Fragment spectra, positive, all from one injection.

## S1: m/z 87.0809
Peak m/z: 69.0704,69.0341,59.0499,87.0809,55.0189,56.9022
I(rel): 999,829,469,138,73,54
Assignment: C5H11O+; most likely C5H10O as [M+H]+. No structure assigned. Class: Organooxygen compounds. Estimated probability 0.94. tR 7 s.
Structure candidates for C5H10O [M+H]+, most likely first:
2-methyl-3-buten-2-ol, C=CC(C)(C)O 0.36
Cyclopentanol, OC1CCCC1 0.08
2-Pentanone, CCCC(C)=O 0.03
Isovaleraldehyde, CC(C)CC=O 0.03
2-methylbutanal, CCC(C)C=O 0.03
none of these 0.47
Peak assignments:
59.0499 C3H7O+ loss of C2H4
69.0704 C5H9+ loss of H2O
87.0809 precursor

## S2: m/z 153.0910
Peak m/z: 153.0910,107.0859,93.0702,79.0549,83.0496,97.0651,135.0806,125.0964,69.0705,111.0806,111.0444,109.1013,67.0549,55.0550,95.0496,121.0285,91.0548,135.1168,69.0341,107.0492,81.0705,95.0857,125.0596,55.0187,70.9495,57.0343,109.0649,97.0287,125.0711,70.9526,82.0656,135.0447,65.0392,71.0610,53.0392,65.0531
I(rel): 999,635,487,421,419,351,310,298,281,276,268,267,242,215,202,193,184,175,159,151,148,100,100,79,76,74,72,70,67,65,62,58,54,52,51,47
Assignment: Composition C9H13O2+; not identified further. Estimated probability 1.00. tR 8 s.
Peak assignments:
53.0392 C4H5+
55.0187 C3H3O+ loss of C6H10O
55.0550 C4H7+ loss of C5H6O2
57.0343 C3H5O+ loss of C6H8O
65.0392 C5H5+ loss of C4H8O2
67.0549 C5H7+ loss of C4H6O2
69.0341 C4H5O+ loss of C5H8O
69.0705 C5H9+ loss of C4H4O2
79.0549 C6H7+ loss of C3H6O2
81.0705 C6H9+ loss of C3H4O2
83.0496 C5H7O+ loss of C4H6O
91.0548 C7H7+ loss of C2H6O2
93.0702 C7H9+ loss of C2H4O2
95.0496 C6H7O+ loss of C3H6O
95.0857 C7H11+ loss of C2H2O2
97.0287 C5H5O2+ loss of C4H8
97.0651 C6H9O+ loss of C3H4O
107.0492 C7H7O+ loss of C2H6O
107.0859 C8H11+ loss of CH2O2
109.0649 C7H9O+ loss of C2H4O
109.1013 C8H13+ loss of CO2
111.0444 C6H7O2+ loss of C3H6
111.0806 C7H11O+ loss of C2H2O
125.0596 C7H9O2+ loss of C2H4
125.0964 C8H13O+ loss of CO
135.0806 C9H11O+ loss of H2O
153.0910 precursor

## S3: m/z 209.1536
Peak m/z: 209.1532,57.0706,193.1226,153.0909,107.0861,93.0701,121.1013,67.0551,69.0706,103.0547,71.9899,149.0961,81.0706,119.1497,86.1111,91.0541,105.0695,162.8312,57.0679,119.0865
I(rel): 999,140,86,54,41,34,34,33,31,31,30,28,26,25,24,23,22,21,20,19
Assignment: Composition C13H21O2+; not identified further. Estimated probability 0.98. tR 8 s.
Peak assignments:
57.0706 C4H9+
67.0551 C5H7+
69.0706 C5H9+
81.0706 C6H9+
91.0541 C7H7+
93.0701 C7H9+
103.0547 C8H7+
105.0695 C8H9+
107.0861 C8H11+
119.0865 C9H11+ loss of C4H10O2
121.1013 C9H13+ loss of C4H8O2
149.0961 C10H13O+ loss of C3H8O
153.0909 C9H13O2+ loss of C4H8
193.1226 C12H17O2+ loss of CH4
209.1532 precursor

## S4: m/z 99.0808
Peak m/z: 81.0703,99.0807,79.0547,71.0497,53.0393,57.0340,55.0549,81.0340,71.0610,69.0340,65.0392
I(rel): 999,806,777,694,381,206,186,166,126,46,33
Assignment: C6H11O+; most likely C6H10O as [M+H]+. No structure assigned. Class: Organooxygen compounds. Estimated probability 0.98. tR 12 s.
Structure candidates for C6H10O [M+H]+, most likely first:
hexenal, CCCC=CC=O 0.32
Cyclohexanone, O=C1CCCCC1 0.13
4-hexen-3-one, CC=CC(=O)CC 0.04
none of these 0.51
Peak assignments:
53.0393 C4H5+ loss of C2H6O
55.0549 C4H7+ loss of C2H4O
57.0340 C3H5O+ loss of C3H6
69.0340 C4H5O+ loss of C2H6
71.0497 C4H7O+ loss of C2H4
81.0703 C6H9+ loss of H2O
99.0807 precursor

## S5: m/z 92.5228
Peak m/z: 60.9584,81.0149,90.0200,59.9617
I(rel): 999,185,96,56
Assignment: Unknown. tR 19 s.

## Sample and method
Acquired on: Q Exactive Plus
Preparation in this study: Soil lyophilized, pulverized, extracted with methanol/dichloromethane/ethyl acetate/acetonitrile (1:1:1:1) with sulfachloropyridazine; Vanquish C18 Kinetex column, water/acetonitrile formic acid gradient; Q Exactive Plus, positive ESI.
Sample metadata: extract: methanol/dichloromethane/ethyl acetate/acetonitrile 1:1:1:1; setting: city: Binger; state: OK; method: C18 reverse phase, positive mode, Q Exactive Plus; material: backyard soil
Dataset: Universtiy of Oklahoma USA soils 2019
Tags: soil, citizen science
MassIVE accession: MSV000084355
